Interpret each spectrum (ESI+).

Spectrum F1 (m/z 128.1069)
strong (>30%): 82.0652 [C5H8N+ loss of C2H6O]
medium (5-30%): 55.0545 [C4H7+ loss of C3H7NO] 55.9347 57.0451 86.9926 100.0243 100.0757 [C5H10NO+ loss of C2H4] 105.0033 110.0601 110.0964 [C7H12N+ loss of H2O] 118.0350 123.0138 128.1072 [precursor]
weak (<5%): 58.0290 68.9822 70.0651 83.0855 88.9684 116.9716
Identity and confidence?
Ion formula C7H14NO+; adduct and structure open. It comes off at 180 s.
Chance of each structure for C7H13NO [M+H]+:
  3-imino-5-methylhexan-2-one, CC(=O)C(=N)CC(C)C (11%)
  1-(pyrrolidin-1-yl)propan-2-one, CC(=O)CN1CCCC1 (3%)
  none of these (86%)

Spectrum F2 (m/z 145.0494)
strong (>30%): 99.0440 [C5H7O2+ loss of CH2O2]
medium (5-30%): 71.0492 [C4H7O+ loss of C2H2O3] 81.0335 [C5H5O+ loss of CH2O2 + H2O] 83.0127 [C4H3O2+ loss of C2H6O2] 85.0284 [C4H5O2+ loss of C2H4O2] 116.9663 121.9662 127.0390 [C6H7O3+ loss of H2O] 145.0495 [precursor]
weak (<5%): 53.0389 [C4H5+ loss of C2H4O4] 57.0338 [C3H5O+ loss of C3H4O3] 101.0233 [C4H5O3+ loss of C2H4O] 122.0195 126.9555
What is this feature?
Ion formula C6H9O4+; adduct and structure open. Possibly formed in the source. It comes off at 198 s.

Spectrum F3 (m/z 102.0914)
strong (>30%): 60.0447 [C2H6NO+ loss of C3H6] 87.0679 102.0914 [precursor]
medium (5-30%): 56.0499 [C3H6N+ loss of C2H6O] 58.0654 [C3H8N+ loss of C2H4O] 74.0601 [C3H8NO+ loss of C2H4] 74.0965 [C4H12N+ loss of CO] 84.0444 85.0285 97.0076
weak (<5%): 56.0578 57.0702 61.0401 72.0444 [C3H6NO+ loss of C2H6] 72.0808 [C4H10N+ loss of CH2O] 74.0681 78.9970 84.0804 84.0888 85.0649 [C5H9O+ loss of NH3]
Best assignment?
Ion formula C5H12NO+; adduct and structure open. It comes off at 182 s.

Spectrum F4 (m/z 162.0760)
strong (>30%): 60.0811 [C3H10N+] 103.0389 [C4H7O3+ loss of C2H5NO] 116.0260 116.0705 [C5H10NO2+ loss of CH2O2] 126.0549 [C6H8NO2+ loss of 2 H2O] 144.0657 [C6H10NO3+ loss of H2O] 162.0768 [precursor]
medium (5-30%): 55.9347 55.9436 60.9268 62.0602 [C2H8NO+] 85.0282 [C4H5O2+ loss of C2H7NO2] 89.0152 90.9480 98.0603 [C5H8NO+ loss of CH2O2 + H2O] 102.0912 119.0371 134.0367
What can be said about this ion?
Likely formula C6H11NO4 ([M+H]+, ion C6H12NO4+). It comes off at 174 s.

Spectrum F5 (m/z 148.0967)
strong (>30%): 58.0655 [C3H8N+ loss of C3H6O3] 84.0444 [C4H6NO+ loss of C2H8O2] 102.0550 [C4H8NO2+ loss of C2H6O] 102.0913 [C5H12NO+ loss of CH2O2] 130.0499
medium (5-30%): 55.9346 56.0499 [C3H6N+ loss of C3H8O3] 72.9370 74.0237 [C2H4NO2+ loss of C4H10O] 74.0600 [C3H8NO+ loss of C3H6O2] 90.9479 92.0831 97.0077 107.9499 125.9611 130.0078 130.0286 148.0967 [precursor]
weak (<5%): 71.9292 78.8694
Identity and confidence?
Ion formula C6H14NO3+; adduct and structure open. It comes off at 201 s.

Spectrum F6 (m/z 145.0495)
strong (>30%): 99.0441 [C5H7O2+ loss of CH2O2]
medium (5-30%): 71.0492 [C4H7O+ loss of C2H2O3] 81.0336 [C5H5O+ loss of CH2O2 + H2O] 83.0126 [C4H3O2+ loss of C2H6O2] 85.0285 [C4H5O2+ loss of C2H4O2] 101.0234 [C4H5O3+ loss of C2H4O] 116.9663 121.9662 122.0193 127.0390 [C6H7O3+ loss of H2O] 145.0494 [precursor]
weak (<5%): 53.0390 [C4H5+ loss of C2H4O4] 57.0338 [C3H5O+ loss of C3H4O3] 126.9557
Which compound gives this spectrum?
Ion formula C6H9O4+; adduct and structure open. It comes off at 177 s.

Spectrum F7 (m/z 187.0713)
strong (>30%): 76.0394 [C2H6NO2+] 84.0444 [C4H6NO+]
medium (5-30%): 116.0706 [C5H10NO2+ loss of C2HNO2] 187.0720 [precursor]
weak (<5%): 88.0215 141.0659
What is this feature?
Ion formula C7H11N2O4+; adduct and structure open. It comes off at 170 s.
Chance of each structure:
  NC(CCC(=O)O)C(=O)NCC(=O)O as [M+H-H2O]+ (28%)
  Pyroglutamylglycine, O=C(O)CNC(=O)C1CCC(O)=N1 as [M+H]+ (19%)
  none of these (53%)

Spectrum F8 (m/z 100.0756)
strong (>30%): 100.0757 [precursor]
medium (5-30%): 55.0545 [C4H7+ loss of CH3NO] 56.0498 [C3H6N+ loss of C2H4O] 58.0654 [C3H8N+ loss of C2H2O] 58.9980 72.0443 [C3H6NO+ loss of C2H4] 72.0807 [C4H10N+ loss of CO] 77.0084 83.0855
weak (<5%): 55.0180 [C3H3O+ loss of C2H7N] 57.9351 58.9430 58.9703 59.0495 [C3H7O+ loss of C2H3N] 63.8956 68.8983 82.0139 82.0290 82.0652 [C5H8N+ loss of H2O] 83.0240 83.0491 [C5H7O+ loss of NH3] 83.0685 88.9018 92.9260 95.0189
What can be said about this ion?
Ion formula C5H10NO+; adduct and structure open. It comes off at 182 s.

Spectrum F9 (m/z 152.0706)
strong (>30%): 110.0600 [C6H8NO+ loss of C2H2O] 152.0706 [precursor]
medium (5-30%): 106.0417 135.0430 [C8H7O2+ loss of NH3]
weak (<5%): 134.0351 134.0603 [C8H8NO+ loss of H2O]
What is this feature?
Ion formula C8H10NO2+; adduct and structure open. It comes off at 193 s.

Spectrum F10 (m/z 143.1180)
strong (>30%): 126.0913 [C7H12NO+ loss of NH3]
medium (5-30%): 55.9347 58.0654 [C3H8N+ loss of C4H7NO] 69.0335 [C4H5O+ loss of C3H10N2] 72.0444 [C3H6NO+ loss of C4H9N] 72.9371 87.0919 [C4H11N2+ loss of C3H4O] 90.9477 91.9479 97.0283 98.0601 [C5H8NO+ loss of C2H7N] 114.9656 116.9660 120.0237 125.0233 132.9762 143.1176 [precursor]
weak (<5%): 56.9423 73.9374 113.9637 118.9679
Best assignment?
Ion formula C7H15N2O+; adduct and structure open. It comes off at 179 s.
Chance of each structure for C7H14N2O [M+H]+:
  N-(3-aminopropyl)-2-methylprop-2-enamide, C=C(C)C(=O)NCCCN (8%)
  N-(3-aminopropyl)cyclopropanecarboxamide, NCCCNC(=O)C1CC1 (6%)
  none of these (86%)

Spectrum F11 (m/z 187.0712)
strong (>30%): 76.0393 [C2H6NO2+] 84.0444 [C4H6NO+]
medium (5-30%): 187.0715 [precursor]
weak (<5%): 141.0659 [C6H9N2O2+ loss of CH2O2]
Which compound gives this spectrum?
Ion formula C7H11N2O4+; adduct and structure open. Class: Carboxylic acids and derivatives. It comes off at 177 s.
Chance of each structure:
  NC(CCC(=O)O)C(=O)NCC(=O)O as [M+H-H2O]+ (28%)
  Pyroglutamylglycine, O=C(O)CNC(=O)C1CCC(O)=N1 as [M+H]+ (19%)
  none of these (53%)

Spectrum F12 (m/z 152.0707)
strong (>30%): 110.0600 [C6H8NO+ loss of C2H2O] 152.0705 [precursor]
medium (5-30%): 134.0599 [C8H8NO+ loss of H2O]
weak (<5%): 51.9484 54.9250 59.0730 107.0494 [C7H7O+ loss of CH3NO] 107.9600 108.0440 [C6H6NO+ loss of C2H4O] 124.0757 [C7H10NO+ loss of CO] 133.9271 135.0426
What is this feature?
Ion formula C8H10NO2+; adduct and structure open. It comes off at 204 s.

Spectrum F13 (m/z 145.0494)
strong (>30%): 99.0441 [C5H7O2+ loss of CH2O2] 145.0497 [precursor]
medium (5-30%): 57.0338 [C3H5O+ loss of C3H4O3] 71.0492 [C4H7O+ loss of C2H2O3] 81.0335 [C5H5O+ loss of CH2O2 + H2O] 83.0128 [C4H3O2+ loss of C2H6O2] 85.0284 [C4H5O2+ loss of C2H4O2] 116.9663 121.9662 122.0192 127.0390 [C6H7O3+ loss of H2O]
weak (<5%): 53.0390 55.0182 71.0129 101.0234 [C4H5O3+ loss of C2H4O] 126.9556
Identity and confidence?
Ion formula C6H9O4+; adduct and structure open. It comes off at 170 s.

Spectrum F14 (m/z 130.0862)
strong (>30%): 84.0444 [C4H6NO+ loss of C2H6O] 84.0808 [C5H10N+ loss of CH2O2] 130.0863 [precursor]
medium (5-30%): 55.9347 56.9351 70.0651 [C4H8N+ loss of C2H4O2] 70.9419 88.9524 97.0077 107.9506 111.9682 120.0239 125.9610
weak (<5%): 56.0498 [C3H6N+ loss of C3H6O2] 71.9295 72.9372 90.9476 102.0220 120.0323
What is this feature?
Ion formula C6H12NO2+; adduct and structure open. Class: Carboxylic acids and derivatives. It comes off at 176 s.

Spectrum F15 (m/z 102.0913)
strong (>30%): 56.0498 [C3H6N+ loss of C2H6O] 60.0447 [C2H6NO+ loss of C3H6] 84.0444 87.0679 102.0914 [precursor]
medium (5-30%): 58.0654 [C3H8N+ loss of C2H4O] 74.0237 74.0600 [C3H8NO+ loss of C2H4] 74.0964 [C4H12N+ loss of CO] 84.0889 85.0284 97.0077
weak (<5%): 56.9652 59.0494 [C3H7O+ loss of C2H5N] 72.0445
What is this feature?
Ion formula C5H12NO+; adduct and structure open. It comes off at 199 s.

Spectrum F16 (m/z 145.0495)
strong (>30%): 71.0492 [C4H7O+ loss of C2H2O3] 99.0441 [C5H7O2+ loss of CH2O2] 127.0390 [C6H7O3+ loss of H2O]
medium (5-30%): 53.0390 [C4H5+ loss of C2H4O4] 81.0335 [C5H5O+ loss of CH2O2 + H2O] 83.0128 [C4H3O2+ loss of C2H6O2] 85.0284 [C4H5O2+ loss of C2H4O2] 90.9477 116.9661 121.9662 122.0192 126.9555 145.0496 [precursor]
weak (<5%): 55.0181 57.0338 [C3H5O+ loss of C3H4O3] 101.0233 [C4H5O3+ loss of C2H4O]
Annotation?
Ion formula C6H9O4+; adduct and structure open. It comes off at 184 s.

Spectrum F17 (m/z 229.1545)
strong (>30%): 100.0756 [C5H10NO+] 169.1335 [C9H17N2O+ loss of C2H4O2] 229.1545 [precursor]
Which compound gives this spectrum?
Ion formula C11H21N2O3+; adduct and structure open. It comes off at 185 s.
Chance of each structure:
  Tmap, CC(C(=O)N1CCCC1C(=O)[O-])[N+](C)(C)C as [M]+ (9%)
  C[N+](C)(C)CC(=O)N1CCCC1CC(=O)O as [M]+ (in silico) (6%)
  none of these (85%)

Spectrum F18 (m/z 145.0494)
strong (>30%): 99.0441 [C5H7O2+ loss of CH2O2]
medium (5-30%): 53.0389 [C4H5+ loss of C2H4O4] 57.0338 [C3H5O+ loss of C3H4O3] 71.0492 [C4H7O+ loss of C2H2O3] 81.0336 [C5H5O+ loss of CH2O2 + H2O] 83.0129 [C4H3O2+ loss of C2H6O2] 85.0286 [C4H5O2+ loss of C2H4O2] 127.0391 [C6H7O3+ loss of H2O] 145.0496 [precursor]
weak (<5%): 70.0653 85.0843 101.0233 116.9660 121.9661
What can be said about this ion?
Ion formula C6H9O4+; adduct and structure open. Possibly formed in the source. It comes off at 191 s.

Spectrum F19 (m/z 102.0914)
strong (>30%): 60.0447 [C2H6NO+ loss of C3H6] 87.0679 102.0914 [precursor]
medium (5-30%): 56.0499 [C3H6N+ loss of C2H6O] 58.0653 [C3H8N+ loss of C2H4O] 74.0601 [C3H8NO+ loss of C2H4] 74.0965 [C4H12N+ loss of CO] 84.0445 84.0889 85.0284 85.0647 [C5H9O+ loss of NH3] 97.0077
weak (<5%): 56.0580 57.0338 [C3H5O+ loss of C2H7N] 57.0702 [C4H9+ loss of CH3NO] 61.0287 61.0400 67.0545 72.0444 [C3H6NO+ loss of C2H6] 72.0808 [C4H10N+ loss of CH2O] 78.9971 84.0807 [C5H10N+ loss of H2O]
Which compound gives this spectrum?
Ion formula C5H12NO+; adduct and structure open. Possibly formed in the source. It comes off at 174 s.

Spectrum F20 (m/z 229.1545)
strong (>30%): 229.1546 [precursor]
medium (5-30%): 100.0757 [C5H10NO+] 144.9613 169.1336 [C9H17N2O+ loss of C2H4O2]
weak (<5%): 70.0653 [C4H8N+] 116.9655 142.0864 [C7H12NO2+ loss of C4H9NO] 187.0081 211.0714
What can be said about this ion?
Ion formula C11H21N2O3+; adduct and structure open. It comes off at 178 s.
Chance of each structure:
  Tmap, CC(C(=O)N1CCCC1C(=O)[O-])[N+](C)(C)C as [M]+ (9%)
  C[N+](C)(C)CC(=O)N1CCCC1CC(=O)O as [M]+ (in silico) (6%)
  none of these (85%)

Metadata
Organism: Homo sapiens
Sample metadata: method: LC-MS/MS positive, data-dependent MS2 setting IE1; material: cord serum
Project: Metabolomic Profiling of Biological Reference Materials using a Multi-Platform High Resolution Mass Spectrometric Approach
